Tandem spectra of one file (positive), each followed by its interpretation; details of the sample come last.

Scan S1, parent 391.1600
[69.0343,24] "C4H5O+"
[71.0500,27] "C4H7O+"
[79.0551,19] "C6H7+"
[81.0342,19] "C5H5O+"
[85.0291,47] "C4H5O2+"
[85.0655,15] "C5H9O+"
[87.0083,22] "C3H3O3+"
[95.0497,20] "C6H7O+"
[97.0289,19] "C5H5O2+"
[97.0655,31] "C6H9O+"
[107.0861,52] "C8H11+"
[125.0963,83] "C8H13O+"
[127.0391,29] "C6H7O3+"
[143.1069,100] "C8H15O2+"
[149.0236,61] "C8H5O3+"
[159.0291,16] "C6H7O5+"
[167.1073,23] "C10H15O2+"
[259.0967,24] "C15H15O4+"
Call: Ion formula C17H27O10+; adduct and structure open. (p = 0.99). Collision energy 27.5.

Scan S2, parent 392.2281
[69.0708,7] "C5H9+"
[70.0660,42]
[81.0706,13] "C6H9+"
[83.0500,6] "C5H7O+"
[85.0291,7] "C4H5O2+"
[86.0972,6]
[93.0705,7] "C7H9+"
[95.0863,8] "C7H11+"
[97.0655,5] "C6H9O+"
[107.0860,9] "C8H11+"
[115.0758,9] "C6H11O2+"
[116.0710,65]
[123.0445,12] "C7H7O2+"
[135.1171,35] "C10H15+"
[177.1276,20] "C12H17O+"
[195.1382,100] "C12H19O2+"
[213.1489,32] "C12H21O3+"
[347.1857,28]
Call: Ion formula C18H34NO8+; adduct and structure open. (p = 0.99). Collision energy 27.5.

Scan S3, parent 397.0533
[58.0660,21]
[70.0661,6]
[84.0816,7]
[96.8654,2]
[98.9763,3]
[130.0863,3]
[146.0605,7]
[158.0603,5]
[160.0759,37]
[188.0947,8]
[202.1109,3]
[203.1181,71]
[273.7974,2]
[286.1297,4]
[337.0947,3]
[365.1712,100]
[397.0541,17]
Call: Not annotated. Collision energy 27.5.

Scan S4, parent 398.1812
[69.0344,1]
[72.0816,15] "C4H10N+"
[85.0292,3]
[90.0921,5] "C4H12NO+"
[91.0549,3]
[119.0495,12] "C8H7O+"
[147.0442,100] "C9H7O2+"
[236.1283,39] "C13H18NO3+"
Call: Ion C19H28NO8+, likely [M+H]+ of C19H27NO8; structure open. (p = 0.98). Collision energy 27.5.

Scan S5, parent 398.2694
[70.0660,17] "C4H8N+"
[91.0549,7] "C7H7+"
[93.0706,8] "C7H9+"
[105.0705,12] "C8H9+"
[107.0861,6] "C8H11+"
[114.0553,6] "C5H8NO2+"
[116.0711,6] "C5H10NO2+"
[119.0860,18] "C9H11+"
[128.0710,8] "C6H10NO2+"
[131.0858,9] "C10H11+"
[133.1015,6] "C10H13+"
[145.1014,14] "C11H13+"
[148.1124,6] "C10H14N+"
[168.1024,23] "C9H14NO2+"
[194.1185,10] "C11H16NO2+"
[260.1648,7] "C16H22NO2+"
[380.2588,13] "C25H34NO2+"
[398.2694,100] "C25H36NO3+ precursor"
Call: Ion formula C25H36NO3+; adduct and structure open. (p = 0.99). Collision energy 27.5.

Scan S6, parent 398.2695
[70.0660,28] "C4H8N+"
[91.0549,13] "C7H7+"
[95.0498,23] "C6H7O+"
[105.0704,29] "C8H9+"
[114.0554,10] "C5H8NO2+"
[116.0710,10] "C5H10NO2+"
[117.0703,9] "C9H9+"
[119.0860,48] "C9H11+"
[128.0708,9] "C6H10NO2+"
[131.0858,12] "C10H11+"
[133.1014,9] "C10H13+"
[145.1013,37] "C11H13+"
[147.1169,9] "C11H15+"
[168.1023,55] "C9H14NO2+"
[178.0865,11] "C10H12NO2+"
[260.1649,39] "C16H22NO2+"
[380.2587,67] "C25H34NO2+"
[398.2693,100] "C25H36NO3+ precursor"
Call: Ion formula C25H36NO3+; adduct and structure open. (p = 0.99). Collision energy 27.5.

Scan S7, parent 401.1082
[85.0292,41] "C4H5O2+"
[91.0548,33] "C7H7+"
[93.0705,34] "C7H9+"
[109.0653,33] "C7H9O+"
[205.0498,49] "C11H9O4+"
[217.0498,41] "C12H9O4+"
[221.0448,66] "C11H9O5+"
[233.0447,100] "C12H9O5+"
[235.0602,74] "C12H11O5+"
[251.0555,79] "C12H11O6+"
[259.0602,33] "C14H11O5+"
[263.0548,31] "C13H11O6+"
[275.0552,60] "C14H11O6+"
[277.0705,32] "C14H13O6+"
[287.0553,56] "C15H11O6+"
[299.0549,40] "C16H11O6+"
[305.0663,44] "C15H13O7+"
[317.0656,60] "C16H13O7+"
Call: Ion formula C17H21O11+; adduct and structure open. (p = 1.00). Collision energy 27.5.

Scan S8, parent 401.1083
[205.0499,52] "C11H9O4+"
[215.0341,30] "C12H7O4+"
[217.0499,38] "C12H9O4+"
[221.0447,66] "C11H9O5+"
[233.0447,100] "C12H9O5+"
[235.0605,69] "C12H11O5+"
[245.0448,31]
[251.0555,75] "C12H11O6+"
[259.0602,39] "C14H11O5+"
[263.0555,32] "C13H11O6+"
[275.0551,56] "C14H11O6+"
[277.0714,36] "C14H13O6+"
[287.0553,56] "C15H11O6+"
[299.0552,36] "C16H11O6+"
[301.0716,29] "C16H13O6+"
[305.0657,46] "C15H13O7+"
[317.0661,53] "C16H13O7+"
[329.0650,35]
Call: Precursor ion composition C17H21O11+; no structure assigned. Collision energy 27.5.

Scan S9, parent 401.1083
[53.0395,12] "C4H5+"
[55.0188,10] "C3H3O+"
[69.0344,43] "C4H5O+"
[73.0294,10] "C3H5O2+"
[81.0343,28] "C5H5O+"
[85.0291,81] "C4H5O2+"
[87.0084,47] "C3H3O3+"
[97.0290,100] "C5H5O2+"
[99.0447,23] "C5H7O2+"
[105.0187,38] "C3H5O4+"
[109.0290,22] "C6H5O2+"
[121.0288,52] "C7H5O2+"
[127.0393,61] "C6H7O3+"
[145.0497,48] "C6H9O4+"
[153.0548,49] "C8H9O3+"
[159.0294,15] "C6H7O5+"
[163.0390,14] "C9H7O3+"
[229.0500,9]
Call: Ion C17H21O11+, likely [M+H]+ of C17H20O11; structure open. (p = 0.99). Collision energy 27.5.

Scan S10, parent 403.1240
[69.0344,4]
[81.0343,3]
[85.0292,10] "C4H5O2+"
[87.0084,5] "C3H3O3+"
[95.0499,6] "C6H7O+"
[95.0862,5] "C7H11+"
[97.0292,3]
[105.0188,5] "C3H5O4+"
[109.0290,3]
[119.0861,3]
[123.0444,3]
[127.0394,7] "C6H7O3+"
[137.0963,7] "C9H13O+"
[140.0468,3]
[145.0498,3]
[155.0705,100] "C8H11O3+"
[155.1054,3]
[167.0707,3]
Call: Ion C17H23O11+, likely [M+H]+ of C17H22O11; structure open. (p = 0.99). Collision energy 27.5.
Ranked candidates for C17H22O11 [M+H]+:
- COc1cc(OC)cc(OC2OC(COC(=O)CC(=O)O)C(O)C(O)C2O)c1 (in silico), p=0.19
- not listed, p=0.81

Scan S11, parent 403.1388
[81.0342,6] "C5H5O+"
[110.0369,7]
[125.0601,16] "C7H9O2+"
[135.0441,12] "C8H7O2+"
[139.0756,10] "C8H11O2+"
[149.0235,7] "C8H5O3+"
[157.0653,5] "C11H9O+"
[167.0705,77] "C9H11O3+"
[173.0601,15] "C11H9O2+"
[181.0497,100] "C9H9O4+"
[189.0549,9] "C11H9O3+"
[201.0549,10] "C12H9O3+"
[203.0706,9] "C12H11O3+"
[219.0656,5] "C12H11O4+"
[231.0656,7] "C13H11O4+"
[235.0969,11] "C13H15O4+"
[367.1180,6] "C21H19O6+"
[385.1270,7]
Call: Ion C21H23O8+, likely [M+H]+ of C21H22O8; structure open. (p = 1.00). Collision energy 27.5.

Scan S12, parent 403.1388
[125.0240,17] "C6H5O3+"
[135.0444,49] "C8H7O2+"
[145.0650,23] "C10H9O+"
[151.0755,97] "C9H11O2+"
[157.0652,17] "C11H9O+"
[161.0599,18] "C10H9O2+"
[167.0343,38] "C8H7O4+"
[173.0601,29] "C11H9O2+"
[174.0679,19] "C11H10O2+•"
[187.0758,19] "C12H11O2+"
[188.0834,27] "C12H12O2+•"
[189.0913,100] "C12H13O2+"
[201.0912,65] "C13H13O2+"
[203.1067,45] "C13H15O2+"
[213.0915,18] "C14H13O2+"
[231.1021,42] "C14H15O3+"
[355.1197,17] "C20H19O6+"
[385.1278,17]
Call: Ion C21H23O8+, likely [M+H]+ of C21H22O8; structure open. (p = 0.93). Collision energy 27.5.

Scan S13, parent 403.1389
[110.0367,8]
[125.0601,18] "C7H9O2+"
[135.0444,14] "C8H7O2+"
[139.0753,9] "C8H11O2+"
[149.0235,6] "C8H5O3+"
[157.0648,6] "C11H9O+"
[167.0705,79] "C9H11O3+"
[173.0600,16] "C11H9O2+"
[181.0497,100] "C9H9O4+"
[189.0546,9] "C11H9O3+"
[201.0550,10] "C12H9O3+"
[203.0708,11] "C12H11O3+"
[219.0650,6] "C12H11O4+"
[231.0657,8] "C13H11O4+"
[235.0967,11] "C13H15O4+"
[355.1194,5] "C20H19O6+"
[367.1176,6] "C21H19O6+"
[385.1279,8] "C21H21O7+"
Call: Ion C21H23O8+, likely [M+H]+ of C21H22O8; structure open. Likely class: Furanoid lignans. (p = 1.00). Collision energy 27.5.

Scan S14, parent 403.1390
[58.0658,5]
[70.0659,7]
[91.0549,6] "C7H7+"
[95.0495,6] "C6H7O+"
[103.0547,55] "C8H7+"
[115.0548,8] "C9H7+"
[117.0706,8] "C9H9+"
[129.0187,11] "C5H5O4+"
[131.0493,100] "C9H7O+"
[145.0650,15] "C10H9O+"
[161.0597,57] "C10H9O2+"
[165.0549,15] "C9H9O3+"
[167.0703,17] "C9H11O3+"
[173.0596,11] "C11H9O2+"
[181.0494,5] "C9H9O4+"
[185.0810,7] "C9H13O4+"
[203.0704,11] "C12H11O3+"
[403.1399,6] "C21H23O8+ precursor"
Call: Ion C21H23O8+, likely [M+H]+ of C21H22O8; structure open. (p = 0.79). Collision energy 27.5.

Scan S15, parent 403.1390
[97.0290,14] "C5H5O2+"
[125.0234,19] "C6H5O3+"
[145.0650,17] "C10H9O+"
[151.0758,61] "C9H11O2+"
[167.0339,15] "C8H7O4+"
[188.0832,25] "C12H12O2+•"
[189.0912,100] "C12H13O2+"
[201.0914,38] "C13H13O2+"
[202.0982,16]
[203.1065,33] "C13H15O2+"
[213.0915,13] "C14H13O2+"
[227.1066,14] "C15H15O2+"
[231.1016,60] "C14H15O3+"
[249.1128,20] "C14H17O4+"
[355.1173,15] "C20H19O6+"
[357.1336,16] "C20H21O6+"
[385.1265,27]
[403.1400,13] "C21H23O8+ precursor"
Call: Ion C21H23O8+, likely [M+H]+ of C21H22O8; structure open. (p = 0.94). Collision energy 27.5.

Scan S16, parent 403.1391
[81.0343,7] "C5H5O+"
[110.0367,8]
[125.0600,18] "C7H9O2+"
[129.0700,6] "C10H9+"
[135.0443,22] "C8H7O2+"
[149.0235,12] "C8H5O3+"
[157.0649,7] "C11H9O+"
[167.0705,29] "C9H11O3+"
[173.0602,16] "C11H9O2+"
[181.0497,100] "C9H9O4+"
[187.0753,6] "C12H11O2+"
[189.0553,6] "C11H9O3+"
[201.0549,21] "C12H9O3+"
[203.0704,7] "C12H11O3+"
[219.0653,9] "C12H11O4+"
[233.0810,18] "C13H13O4+"
[263.0923,7] "C14H15O5+"
[385.1280,9] "C21H21O7+"
Call: Ion C21H23O8+, likely [M+H]+ of C21H22O8; structure open. (p = 1.00). Collision energy 27.5.

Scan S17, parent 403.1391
[125.0239,21] "C6H5O3+"
[145.0653,14] "C10H9O+"
[151.0756,55] "C9H11O2+"
[155.0339,14] "C7H7O4+"
[167.0342,26] "C8H7O4+"
[172.0886,13] "C12H12O+•"
[188.0834,19] "C12H12O2+•"
[189.0914,100] "C12H13O2+"
[201.0912,57] "C13H13O2+"
[202.0992,14] "C13H14O2+•"
[203.1065,28] "C13H15O2+"
[227.1073,15] "C15H15O2+"
[231.1021,52] "C14H15O3+"
[249.1132,14] "C14H17O4+"
[337.1086,15] "C20H17O5+"
[355.1182,14] "C20H19O6+"
[367.1168,18]
[385.1280,25] "C21H21O7+"
Call: Ion C21H23O8+, likely [M+H]+ of C21H22O8; structure open. (p = 0.94). Collision energy 27.5.

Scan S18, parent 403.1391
[125.0237,17] "C6H5O3+"
[145.0648,17] "C10H9O+"
[151.0757,52] "C9H11O2+"
[167.0341,22] "C8H7O4+"
[188.0840,23] "C12H12O2+•"
[189.0912,100] "C12H13O2+"
[201.0915,42] "C13H13O2+"
[202.0987,17] "C13H14O2+•"
[203.1066,31] "C13H15O2+"
[213.0917,15] "C14H13O2+"
[227.1073,19] "C15H15O2+"
[231.1018,50] "C14H15O3+"
[309.1118,15] "C19H17O4+"
[355.1178,18] "C20H19O6+"
[357.1321,16]
[367.1173,15] "C21H19O6+"
[385.1277,19]
[403.1393,15] "C21H23O8+ precursor"
Call: Ion C21H23O8+, likely [M+H]+ of C21H22O8; structure open. (p = 0.94). Collision energy 27.5.

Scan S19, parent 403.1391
[125.0236,19] "C6H5O3+"
[145.0648,23] "C10H9O+"
[151.0755,76] "C9H11O2+"
[167.0343,24] "C8H7O4+"
[188.0833,23] "C12H12O2+•"
[189.0911,100] "C12H13O2+"
[196.0886,17] "C14H12O+•"
[201.0910,60] "C13H13O2+"
[202.0990,22] "C13H14O2+•"
[203.1067,39] "C13H15O2+"
[213.0901,15]
[215.1068,15] "C14H15O2+"
[219.1014,15] "C13H15O3+"
[227.1063,19] "C15H15O2+"
[231.1017,51] "C14H15O3+"
[355.1178,17] "C20H19O6+"
[367.1181,26] "C21H19O6+"
[385.1286,33] "C21H21O7+"
Call: Ion C21H23O8+, likely [M+H]+ of C21H22O8; structure open. (p = 0.94). Collision energy 27.5.

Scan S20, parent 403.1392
[81.0343,8] "C5H5O+"
[110.0366,8]
[125.0601,17] "C7H9O2+"
[135.0443,31] "C8H7O2+"
[149.0236,14] "C8H5O3+"
[167.0706,38] "C9H11O3+"
[173.0600,16] "C11H9O2+"
[181.0497,100] "C9H9O4+"
[187.0756,8] "C12H11O2+"
[189.0551,8] "C11H9O3+"
[201.0549,23] "C12H9O3+"
[203.0704,9] "C12H11O3+"
[218.0577,14] "C12H10O4+•"
[219.0654,11] "C12H11O4+"
[233.0811,27] "C13H13O4+"
[263.0922,9] "C14H15O5+"
[355.1177,7] "C20H19O6+"
[385.1284,12] "C21H21O7+"
Call: Ion C21H23O8+, likely [M+H]+ of C21H22O8; structure open. (p = 0.99). Collision energy 27.5.

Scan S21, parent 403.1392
[81.0342,6] "C5H5O+"
[81.0706,9] "C6H9+"
[110.0368,8]
[125.0600,18] "C7H9O2+"
[135.0443,11] "C8H7O2+"
[139.0755,9] "C8H11O2+"
[152.0468,6]
[157.0653,6] "C11H9O+"
[167.0706,77] "C9H11O3+"
[173.0601,17] "C11H9O2+"
[181.0497,100] "C9H9O4+"
[189.0548,10] "C11H9O3+"
[201.0549,10] "C12H9O3+"
[203.0704,9] "C12H11O3+"
[231.0656,6] "C13H11O4+"
[235.0970,9] "C13H15O4+"
[263.0921,6] "C14H15O5+"
[385.1284,6] "C21H21O7+"
Call: Ion C21H23O8+, likely [M+H]+ of C21H22O8; structure open. Likely class: Furanoid lignans. (p = 0.99). Collision energy 27.5.

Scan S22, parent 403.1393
[125.0236,22] "C6H5O3+"
[145.0655,22] "C10H9O+"
[151.0756,77] "C9H11O2+"
[155.0341,16] "C7H7O4+"
[167.0344,23] "C8H7O4+"
[172.0885,21] "C12H12O+•"
[188.0832,27] "C12H12O2+•"
[189.0913,100] "C12H13O2+"
[201.0915,43] "C13H13O2+"
[202.0984,21] "C13H14O2+•"
[203.1071,36] "C13H15O2+"
[227.1067,16] "C15H15O2+"
[231.1019,41] "C14H15O3+"
[249.1129,15] "C14H17O4+"
[355.1205,18]
[367.1182,17] "C21H19O6+"
[385.1272,28]
[403.1393,19] "C21H23O8+ precursor"
Call: Ion C21H23O8+, likely [M+H]+ of C21H22O8; structure open. (p = 0.94). Collision energy 27.5.

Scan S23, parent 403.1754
[81.0706,16] "C6H9+"
[107.0498,15] "C7H7O+"
[130.0864,14]
[167.0706,63] "C9H11O3+"
[181.0862,24] "C10H13O3+"
[208.0529,14] "C14H8O2+•"
[231.1019,10] "C14H15O3+"
[254.0575,10] "C15H10O4+•"
[255.1010,11]
[269.0815,29] "C16H13O4+"
[296.1045,24] "C18H16O4+•"
[315.0865,90] "C17H15O6+"
[330.1099,77] "C18H18O6+•"
[342.1103,12] "C19H18O6+•"
[343.1178,77] "C19H19O6+"
[353.1382,10] "C21H21O5+"
[357.1335,50] "C20H21O6+"
[385.1653,100] "C22H25O6+"
Call: Ion C22H27O7+, likely [M+H]+ of C22H26O7; structure open. (p = 0.80). Collision energy 27.5.

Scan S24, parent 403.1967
[81.0707,7] "C6H9+"
[85.0292,19] "C4H5O2+"
[95.0863,11] "C7H11+"
[105.0703,10] "C8H9+"
[119.0859,60] "C9H11+"
[123.0445,12] "C7H7O2+"
[123.0809,8] "C8H11O+"
[135.0443,10] "C8H7O2+"
[159.1171,50] "C12H15+"
[161.1324,10] "C12H17+"
[167.0707,20] "C9H11O3+"
[177.1279,12] "C12H17O+"
[181.0497,25] "C9H9O4+"
[205.1225,22] "C13H17O2+"
[223.1327,16] "C13H19O3+"
[233.0811,10]
[241.1436,100] "C13H21O4+"
[385.1300,10]
Call: Ion C19H31O9+, likely [M+H]+ of C19H30O9; structure open. (p = 0.96). Collision energy 27.5.

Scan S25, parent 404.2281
[71.0499,6] "C4H7O+"
[85.0291,6] "C4H5O2+"
[87.0448,4] "C4H7O2+"
[95.0497,5] "C6H7O+"
[99.0446,7] "C5H7O2+"
[107.0861,36] "C8H11+"
[109.0652,5] "C7H9O+"
[121.1015,6] "C9H13+"
[123.0808,100] "C8H11O+"
[123.1169,5] "C9H15+"
[125.0965,21] "C8H13O+"
[139.1114,5] "C9H15O+"
[149.0964,35] "C10H13O+"
[151.0752,7] "C9H11O2+"
[167.1070,10] "C10H15O2+"
[189.1280,8] "C13H17O+"
[207.1385,10] "C13H19O2+"
[225.1489,71] "C13H21O3+"
Call: Ion C19H34NO8+, likely [M+NH4]+ of C19H30O8; structure open. (p = 0.99). Collision energy 27.5.

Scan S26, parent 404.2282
[85.0291,24] "C4H5O2+"
[105.0705,15] "C8H9+"
[107.0860,14] "C8H11+"
[119.0859,17] "C9H11+"
[121.1016,10] "C9H13+"
[123.1173,21] "C9H15+"
[131.0859,8] "C10H11+"
[135.0808,18] "C9H11O+"
[143.0860,8] "C11H11+"
[145.1015,8] "C11H13+"
[147.0807,13] "C10H11O+"
[147.1171,18] "C11H15+"
[149.0963,13] "C10H13O+"
[156.0937,13] "C12H12+•"
[171.1171,25] "C13H15+"
[189.1277,33] "C13H17O+"
[192.0773,11]
[207.1383,100] "C13H19O2+"
Call: Ion C19H34NO8+, likely [M+NH4]+ of C19H30O8; structure open. Likely class: Prenol lipids. (p = 0.99). Collision energy 27.5.

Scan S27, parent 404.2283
[69.0343,9] "C4H5O+"
[85.0291,20] "C4H5O2+"
[93.0705,10] "C7H9+"
[105.0704,9] "C8H9+"
[107.0859,14] "C8H11+"
[119.0859,12] "C9H11+"
[121.1014,8] "C9H13+"
[139.1117,14] "C9H15O+"
[147.1169,9] "C11H15+"
[151.1119,17] "C10H15O+"
[161.1326,13] "C12H17+"
[189.1277,18] "C13H17O+"
[207.1382,71] "C13H19O2+"
[225.1488,100] "C13H21O3+"
[284.0637,9]
[368.0848,13]
[387.2015,14] "C19H31O8+"
[404.2281,30] "C19H34NO8+ precursor"
Call: C19H34NO8+ fits the precursor and fragments; [M+NH4]+ of C19H30O8. Structure not assigned. Collision energy 27.5.

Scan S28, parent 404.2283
[70.0661,22]
[72.0816,19]
[85.0292,36] "C4H5O2+"
[86.0971,27]
[91.0548,10] "C7H7+"
[105.0704,23] "C8H9+"
[109.0652,10] "C7H9O+"
[119.0859,26] "C9H11+"
[123.1173,22] "C9H15+"
[135.0442,14] "C8H7O2+"
[135.0806,11] "C9H11O+"
[138.0914,11]
[147.0809,12] "C10H11O+"
[147.1171,32] "C11H15+"
[156.1027,52] "C8H14NO2+"
[171.1171,17] "C13H15+"
[189.1277,50] "C13H17O+"
[207.1383,100] "C13H19O2+"
Call: Ion formula C19H34NO8+; adduct and structure open. (p = 1.00). Collision energy 27.5.

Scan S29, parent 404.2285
[79.0549,7] "C6H7+"
[85.0291,9] "C4H5O2+"
[93.0708,8] "C7H9+"
[95.0496,7] "C6H7O+"
[99.0447,9] "C5H7O2+"
[105.0705,8] "C8H9+"
[107.0861,40] "C8H11+"
[109.0653,7] "C7H9O+"
[121.1015,8] "C9H13+"
[123.0808,100] "C8H11O+"
[123.1168,9] "C9H15+"
[125.0966,26] "C8H13O+"
[147.1171,7] "C11H15+"
[149.0964,38] "C10H13O+"
[167.1068,13] "C10H15O2+"
[189.1273,9] "C13H17O+"
[207.1380,12] "C13H19O2+"
[225.1488,68] "C13H21O3+"
Call: Ion C19H34NO8+, likely [M+NH4]+ of C19H30O8; structure open. (p = 0.99). Collision energy 27.5.

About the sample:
Source given for the study: Zanthoxylum armatum
MS platform: Q Exactive
Project: Reference metabolome of Zanthoxylum armatum, several tissues, redundant spectra removed
